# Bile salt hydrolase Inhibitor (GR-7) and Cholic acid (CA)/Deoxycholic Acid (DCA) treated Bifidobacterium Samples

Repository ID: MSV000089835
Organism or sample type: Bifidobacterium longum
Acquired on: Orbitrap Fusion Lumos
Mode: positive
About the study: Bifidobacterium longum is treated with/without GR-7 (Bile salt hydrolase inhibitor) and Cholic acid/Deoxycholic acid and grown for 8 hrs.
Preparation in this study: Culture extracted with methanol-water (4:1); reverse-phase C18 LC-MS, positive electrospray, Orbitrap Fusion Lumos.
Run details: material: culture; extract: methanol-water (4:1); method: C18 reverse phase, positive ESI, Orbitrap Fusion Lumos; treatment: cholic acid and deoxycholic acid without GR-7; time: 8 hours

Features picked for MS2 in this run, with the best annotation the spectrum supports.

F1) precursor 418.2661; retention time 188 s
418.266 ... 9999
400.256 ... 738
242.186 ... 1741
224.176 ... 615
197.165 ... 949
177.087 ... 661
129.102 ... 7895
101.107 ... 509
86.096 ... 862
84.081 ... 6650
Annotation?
Ion C18H36N5O6+, likely [M+H]+ of C18H35N5O6; structure open. Class: Polypeptides.
Annotated peaks: m/z 84.081 C5H10N+; m/z 86.096 C5H12N+; m/z 101.107 C5H13N2+; m/z 129.102 C6H13N2O+; m/z 177.087 C6H13N2O4+; m/z 197.165 C11H21N2O+; m/z 224.176 C12H22N3O+ (C6H14N2O5 lost); m/z 242.186 C12H24N3O2+ (C6H12N2O4 lost); m/z 400.256 C18H34N5O5+ (H2O lost); m/z 418.266 C18H36N5O6+ precursor

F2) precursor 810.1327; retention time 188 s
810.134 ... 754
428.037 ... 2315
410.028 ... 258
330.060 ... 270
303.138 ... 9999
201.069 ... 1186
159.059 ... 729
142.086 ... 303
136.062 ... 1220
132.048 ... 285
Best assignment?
Putatively Acetyl-CoA (C23H38N7O17P3S, [M+H]+): CC(=O)SCCN=C(O)CCN=C(O)C(O)C(C)(C)COP(=O)(O)OP(=O)(O)OCC1OC(n2cnc3c(N)ncnc32)C(O)C1OP(=O)(O)O. (Lipids and lipid-like molecules / Fatty Acyls).
Annotated peaks: m/z 136.062 C5H6N5+ protonated adenine; m/z 159.059 C6H11N2OS+; m/z 810.134 C23H39N7O17P3S+ precursor

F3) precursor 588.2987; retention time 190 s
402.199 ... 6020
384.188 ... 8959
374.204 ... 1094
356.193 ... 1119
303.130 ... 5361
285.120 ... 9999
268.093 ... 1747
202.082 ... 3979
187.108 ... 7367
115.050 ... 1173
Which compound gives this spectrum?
Ion C24H42N7O10+, likely [M+H]+ of C24H41N7O10; structure open. Class: Carboxylic acids and derivatives.
Annotated peaks: m/z 115.050 C4H7N2O2+; m/z 187.108 C8H15N2O3+; m/z 285.120 C11H17N4O5+; m/z 303.130 C11H19N4O6+; m/z 356.193 C15H26N5O5+; m/z 374.204 C15H28N5O6+; m/z 384.188 C16H26N5O6+

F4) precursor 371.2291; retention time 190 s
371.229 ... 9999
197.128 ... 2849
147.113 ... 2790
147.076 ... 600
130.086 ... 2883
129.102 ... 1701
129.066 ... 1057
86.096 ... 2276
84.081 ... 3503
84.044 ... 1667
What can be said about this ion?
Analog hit: PyroGlu-Pro-Lys | NCCCCC(NC(=O)C1CCCN1C(=O)C1CCC(=O)N1)C(=O)O | [M+H]+ | delta +16.0313 | +CH4. So [M+H]+ of C17H30N4O5. The formula is firmer than the structure.
Annotated peaks: m/z 84.044 C4H6NO+; m/z 84.081 C5H10N+; m/z 86.096 C5H12N+; m/z 129.102 C6H13N2O+; m/z 130.086 C6H12NO2+; m/z 147.113 C6H15N2O2+; m/z 197.128 C10H17N2O2+ (C7H14N2O3 lost); m/z 371.229 C17H31N4O5+ precursor

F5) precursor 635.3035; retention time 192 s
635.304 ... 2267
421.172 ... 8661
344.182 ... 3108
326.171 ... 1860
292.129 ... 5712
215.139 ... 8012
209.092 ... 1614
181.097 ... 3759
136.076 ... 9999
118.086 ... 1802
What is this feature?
Ion C29H43N6O10+, likely [M+H]+ of C29H42N6O10; structure open.
Candidates for C29H42N6O10 [M+H]+, with the chance of each: CC(C)C(NC(=O)C1CCCN1C(=O)C(CCC(=O)O)NC(=O)C(CCC(N)=O)NC(=O)C(N)Cc1ccc(O)cc1)C(=O)O (in silico) (0.23); not listed (0.77)
Annotated peaks: m/z 118.086 C5H12NO2+; m/z 136.076 C8H10NO+; m/z 181.097 C9H13N2O2+; m/z 209.092 C10H13N2O3+; m/z 215.139 C10H19N2O3+; m/z 292.129 C14H18N3O4+; m/z 326.171 C15H24N3O5+; m/z 344.182 C15H26N3O6+; m/z 635.304 C29H43N6O10+ precursor

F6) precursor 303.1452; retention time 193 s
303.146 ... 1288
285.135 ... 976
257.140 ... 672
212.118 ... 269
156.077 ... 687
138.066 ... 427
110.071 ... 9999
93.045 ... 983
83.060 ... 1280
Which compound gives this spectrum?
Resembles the [M+H]+ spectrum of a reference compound (O=C(Cc1ccccc1)NC(Cc1cnc[nH]1)C(=O)O, m/z 274.1186); the precursor differs by +CH3N. Formula C15H18N4O3, [M+H]+. The link is tentative.
Annotated peaks: m/z 83.060 C4H7N2+; m/z 93.045 C5H5N2+; m/z 110.071 C5H8N3+ (C10H11NO3 lost); m/z 156.077 C6H10N3O2+ (C9H9NO lost); m/z 257.140 C14H17N4O+ (CH2O2 lost); m/z 285.135 C15H17N4O2+ (H2O lost); m/z 303.146 C15H19N4O3+ precursor

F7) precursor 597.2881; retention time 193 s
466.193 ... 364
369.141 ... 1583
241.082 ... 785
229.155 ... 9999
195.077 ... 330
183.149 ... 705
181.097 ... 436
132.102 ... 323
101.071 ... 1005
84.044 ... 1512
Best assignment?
Ion C26H41N6O10+, likely [M+H]+ of C26H40N6O10; structure open.
Candidates for C26H40N6O10 [M+H]+, with the chance of each: CCC(C)C(NC(=O)C1CCCN1C(=O)C(CCC(N)=O)NC(=O)C(CCC(=O)O)NC(=O)C1CCC(=O)N1)C(=O)O (in silico) (0.11); CC(C)CC(NC(=O)C1CCCN1C(=O)C(CCC(N)=O)NC(=O)C(CCC(=O)O)NC(=O)C1CCC(=O)N1)C(=O)O (in silico) (0.03); not listed (0.86)
Annotated peaks: m/z 84.044 C4H6NO+; m/z 101.071 C4H9N2O+; m/z 181.097 C9H13N2O2+; m/z 183.149 C10H19N2O+; m/z 229.155 C11H21N2O3+; m/z 241.082 C10H13N2O5+; m/z 369.141 C15H21N4O7+

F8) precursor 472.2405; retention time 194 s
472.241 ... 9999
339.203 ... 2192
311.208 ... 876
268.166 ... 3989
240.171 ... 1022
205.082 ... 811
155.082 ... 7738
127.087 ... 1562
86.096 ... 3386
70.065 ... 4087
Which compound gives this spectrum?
Ion C20H34N5O8+, likely [M+H]+ of C20H33N5O8; structure open. Class: Polypeptides.
Annotated peaks: m/z 70.065 C4H8N+; m/z 86.096 C5H12N+; m/z 127.087 C6H11N2O+; m/z 155.082 C7H11N2O2+; m/z 205.082 C7H13N2O5+; m/z 240.171 C12H22N3O2+; m/z 268.166 C13H22N3O3+; m/z 311.208 C15H27N4O3+ (C5H7NO5 lost); m/z 339.203 C16H27N4O4+ (C4H7NO4 lost); m/z 472.241 C20H34N5O8+ precursor

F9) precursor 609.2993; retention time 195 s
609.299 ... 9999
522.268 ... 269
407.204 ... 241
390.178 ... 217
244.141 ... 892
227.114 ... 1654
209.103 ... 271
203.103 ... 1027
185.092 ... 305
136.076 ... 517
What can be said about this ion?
Ion C26H41N8O9+, likely [M+H]+ of C26H40N8O9; structure open. Class: Polypeptides.
Candidates for C26H40N8O9 [M+H]+, with the chance of each: N=C(N)NCCCC(NC(=O)C(N)CO)C(=O)NC(Cc1ccc(O)cc1)C(=O)N1CCCC1C(=O)NC(CO)C(=O)O (in silico) (0.14); not listed (0.86)
Annotated peaks: m/z 136.076 C8H10NO+; m/z 185.092 C8H13N2O3+; m/z 203.103 C8H15N2O4+; m/z 209.103 C9H13N4O2+; m/z 227.114 C9H15N4O3+; m/z 244.141 C9H18N5O3+; m/z 390.178 C18H24N5O5+; m/z 407.204 C18H27N6O5+; m/z 522.268 C23H36N7O7+ (C3H5NO2 lost); m/z 609.299 C26H41N8O9+ precursor

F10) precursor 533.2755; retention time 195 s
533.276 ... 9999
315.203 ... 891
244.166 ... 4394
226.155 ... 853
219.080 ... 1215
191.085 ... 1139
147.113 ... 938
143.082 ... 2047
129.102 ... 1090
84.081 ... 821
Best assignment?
Ion C22H41N6O7S+, likely [M+H]+ of C22H40N6O7S; structure open. Class: Polypeptides.
Annotated peaks: m/z 84.081 C5H10N+; m/z 129.102 C6H13N2O+; m/z 143.082 C6H11N2O2+; m/z 147.113 C6H15N2O2+; m/z 226.155 C11H20N3O2+; m/z 244.166 C11H22N3O3+; m/z 315.203 C14H27N4O4+; m/z 533.276 C22H41N6O7S+ precursor

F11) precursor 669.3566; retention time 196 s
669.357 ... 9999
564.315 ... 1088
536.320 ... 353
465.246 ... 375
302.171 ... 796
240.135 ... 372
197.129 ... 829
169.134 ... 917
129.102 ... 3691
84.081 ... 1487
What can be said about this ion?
Ion C29H49N8O10+, likely [M+H]+ of C29H48N8O10; structure open. Class: Polypeptides.
Candidates for C29H48N8O10 [M+H]+, with the chance of each: CC(C)C(NC(=O)C1CCCN1C(=O)C(CCCCN)NC(=O)C(CCC(N)=O)NC(=O)C1CCC(=O)N1)C(=O)NC(CO)C(=O)O (in silico) (0.16); not listed (0.84)
Annotated peaks: m/z 84.081 C5H10N+; m/z 129.102 C6H13N2O+; m/z 169.134 C9H17N2O+; m/z 197.129 C10H17N2O2+; m/z 240.135 C11H18N3O3+; m/z 465.246 C21H33N6O6+; m/z 669.357 C29H49N8O10+ precursor

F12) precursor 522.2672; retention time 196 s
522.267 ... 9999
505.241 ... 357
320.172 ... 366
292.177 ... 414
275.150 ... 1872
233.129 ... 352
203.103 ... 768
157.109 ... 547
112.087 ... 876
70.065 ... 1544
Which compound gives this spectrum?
Ion C23H36N7O7+, likely [M+H]+ of C23H35N7O7; structure open.
Candidates for C23H35N7O7 [M+H]+, with the chance of each: N=C(N)NCCCC(N)C(=O)NC(Cc1ccc(O)cc1)C(=O)N1CCCC1C(=O)NC(CO)C(=O)O (in silico) (0.17); not listed (0.83)
Annotated peaks: m/z 70.065 C4H8N+; m/z 112.087 C5H10N3+; m/z 157.109 C6H13N4O+; m/z 233.129 C13H17N2O2+; m/z 275.150 C14H19N4O2+; m/z 292.177 C14H22N5O2+; m/z 320.172 C15H22N5O3+; m/z 505.241 C23H33N6O7+ (NH3 lost); m/z 522.267 C23H36N7O7+ precursor

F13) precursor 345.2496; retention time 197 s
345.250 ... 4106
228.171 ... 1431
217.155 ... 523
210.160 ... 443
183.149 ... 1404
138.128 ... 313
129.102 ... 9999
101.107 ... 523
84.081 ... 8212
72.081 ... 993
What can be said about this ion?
Ion C16H33N4O4+, likely [M+H]+ of C16H32N4O4; structure open. Class: Polypeptides.
Candidates for C16H32N4O4 [M+H]+, with the chance of each: Lys-Val-Val, CC(C)C(NC(=O)C(NC(=O)C(N)CCCCN)C(C)C)C(=O)O (0.30); Val-Lys-Val, CC(C)C(N)C(=O)NC(CCCCN)C(=O)NC(C(=O)O)C(C)C (0.04); not listed (0.66)
Annotated peaks: m/z 72.081 C4H10N+; m/z 84.081 C5H10N+; m/z 101.107 C5H13N2+; m/z 129.102 C6H13N2O+; m/z 183.149 C10H19N2O+ (C6H14N2O3 lost); m/z 210.160 C11H20N3O+ (C5H13NO3 lost); m/z 217.155 C10H21N2O3+ (C6H12N2O lost); m/z 228.171 C11H22N3O2+ (C5H11NO2 lost); m/z 345.250 C16H33N4O4+ precursor

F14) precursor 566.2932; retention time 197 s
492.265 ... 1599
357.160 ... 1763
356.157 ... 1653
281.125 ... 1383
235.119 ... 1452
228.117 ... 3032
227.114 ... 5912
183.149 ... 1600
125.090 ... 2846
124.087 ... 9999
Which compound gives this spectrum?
Ion C25H40N7O8+, likely [M+H]+ of C25H39N7O8; structure open. Class: Polypeptides.
Annotated peaks: m/z 124.087 C6H10N3+; m/z 183.149 C10H19N2O+; m/z 227.114 C9H15N4O3+; m/z 235.119 C11H15N4O2+; m/z 281.125 C12H17N4O4+; m/z 356.157 C14H22N5O6+

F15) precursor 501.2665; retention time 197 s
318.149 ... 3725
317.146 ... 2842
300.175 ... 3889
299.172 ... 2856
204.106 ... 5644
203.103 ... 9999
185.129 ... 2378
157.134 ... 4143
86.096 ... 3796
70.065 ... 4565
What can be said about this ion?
Ion C21H37N6O8+, likely [M+H]+ of C21H36N6O8; structure open. Class: Polypeptides.
Annotated peaks: m/z 70.065 C4H8N+; m/z 86.096 C5H12N+; m/z 157.134 C8H17N2O+; m/z 185.129 C9H17N2O2+; m/z 299.172 C13H23N4O4+; m/z 317.146 C12H21N4O6+ (C9H16N2O2 lost)

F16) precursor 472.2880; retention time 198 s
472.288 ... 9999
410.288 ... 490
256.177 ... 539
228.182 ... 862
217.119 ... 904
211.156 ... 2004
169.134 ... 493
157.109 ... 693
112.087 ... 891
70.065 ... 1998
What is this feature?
Ion C20H38N7O6+, likely [M+H]+ of C20H37N7O6; structure open. Class: Carboxylic acids and derivatives.
Candidates for C20H37N7O6 [M+H]+, with the chance of each: CC(C)C(NC(=O)C(N)CCCNC(=N)N)C(=O)N1CCCC1C(=O)NC(C(=O)O)C(C)O (in silico) (0.15); not listed (0.85)
Annotated peaks: m/z 70.065 C4H8N+; m/z 112.087 C5H10N3+; m/z 157.109 C6H13N4O+; m/z 169.134 C9H17N2O+; m/z 211.156 C10H19N4O+; m/z 228.182 C10H22N5O+; m/z 256.177 C11H22N5O2+; m/z 410.288 C19H36N7O3+ (CH2O3 lost); m/z 472.288 C20H38N7O6+ precursor

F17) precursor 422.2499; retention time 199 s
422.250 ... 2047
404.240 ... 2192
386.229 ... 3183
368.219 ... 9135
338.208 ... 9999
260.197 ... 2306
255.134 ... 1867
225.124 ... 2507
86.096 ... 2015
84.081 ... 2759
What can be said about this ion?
Ion C18H36N3O8+, likely [M+H]+ of C18H35N3O8; structure open. Class: Carboxylic acids and derivatives.
Annotated peaks: m/z 84.081 C5H10N+; m/z 86.096 C5H12N+; m/z 225.124 C11H17N2O3+ (C7H19NO5 lost); m/z 260.197 C12H26N3O3+ (C6H10O5 lost); m/z 338.208 C17H28N3O4+ (CH8O4 lost); m/z 368.219 C18H30N3O5+ (3 H2O lost); m/z 386.229 C18H32N3O6+ (2 H2O lost); m/z 404.240 C18H34N3O7+ (H2O lost); m/z 422.250 C18H36N3O8+ precursor

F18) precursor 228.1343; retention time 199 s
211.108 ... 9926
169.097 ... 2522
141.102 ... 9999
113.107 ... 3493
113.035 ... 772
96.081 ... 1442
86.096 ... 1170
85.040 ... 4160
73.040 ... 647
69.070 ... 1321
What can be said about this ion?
Ion C10H18N3O3+, likely [M+H]+ of C10H17N3O3; structure open. Class: Carboxylic acids and derivatives.
Candidates for C10H17N3O3 [M+H]+, with the chance of each: Cordycedipeptide A, CCC(C)C1NC(=O)C(CC(N)=O)NC1=O (0.39); CC(C)CC1NC(=O)C(CC(N)=O)NC1=O (0.20); not listed (0.41)
Annotated peaks: m/z 69.070 C5H9+ (C5H9N3O3 lost); m/z 73.040 C2H5N2O+ (C8H13NO2 lost); m/z 85.040 C3H5N2O+ (C7H13NO2 lost); m/z 86.096 C5H12N+ (C5H6N2O3 lost); m/z 96.081 C6H10N+ (C4H8N2O3 lost); m/z 113.035 C4H5N2O2+ (C6H13NO lost); m/z 113.107 C6H13N2+ (C4H5NO3 lost); m/z 141.102 C7H13N2O+ (C3H5NO2 lost); m/z 169.097 C8H13N2O2+ (C2H5NO lost); m/z 211.108 C10H15N2O3+ (NH3 lost)

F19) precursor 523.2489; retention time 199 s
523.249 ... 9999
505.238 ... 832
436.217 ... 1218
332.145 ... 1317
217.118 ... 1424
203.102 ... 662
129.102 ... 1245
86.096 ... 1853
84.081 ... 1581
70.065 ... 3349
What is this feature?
Ion C21H36N6NaO8+, likely [M+Na]+ of C21H36N6O8; structure open. Class: Polypeptides. Another ion of the same compound would help confirm this.
Annotated peaks: m/z 70.065 C4H8N+; m/z 84.081 C5H10N+; m/z 86.096 C5H12N+; m/z 129.102 C6H13N2O+; m/z 217.118 C9H17N2O4+; m/z 332.145 C13H22N3O7+ (C8H14N3NaO lost); m/z 436.217 C18H31N5NaO6+ (C3H5NO2 lost); m/z 505.238 C21H34N6NaO7+ (H2O lost); m/z 523.249 C21H36N6NaO8+ precursor

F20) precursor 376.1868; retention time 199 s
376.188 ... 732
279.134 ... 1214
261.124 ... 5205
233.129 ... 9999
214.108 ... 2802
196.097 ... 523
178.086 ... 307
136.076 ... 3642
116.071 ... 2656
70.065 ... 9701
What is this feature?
Ion C19H26N3O5+, likely [M+H]+ of C19H25N3O5; structure open.
Candidates for C19H25N3O5 [M+H]+, with the chance of each: Pro-Tyr-Pro, O=C(NC(Cc1ccc(O)cc1)C(=O)N1CCCC1C(=O)O)C1CCCN1 (0.46); Tyr-Pro-Pro, NC(Cc1ccc(O)cc1)C(=O)N1CCCC1C(=O)N1CCCC1C(=O)O (0.06); not listed (0.48)
Annotated peaks: m/z 70.065 C4H8N+; m/z 116.071 C5H10NO2+; m/z 136.076 C8H10NO+; m/z 196.097 C10H14NO3+ (C9H12N2O2 lost); m/z 214.108 C10H16NO4+ (C9H10N2O lost); m/z 233.129 C13H17N2O2+ (C6H9NO3 lost); m/z 261.124 C14H17N2O3+ (C5H9NO2 lost); m/z 279.134 C14H19N2O4+ (C5H7NO lost); m/z 376.188 C19H26N3O5+ precursor
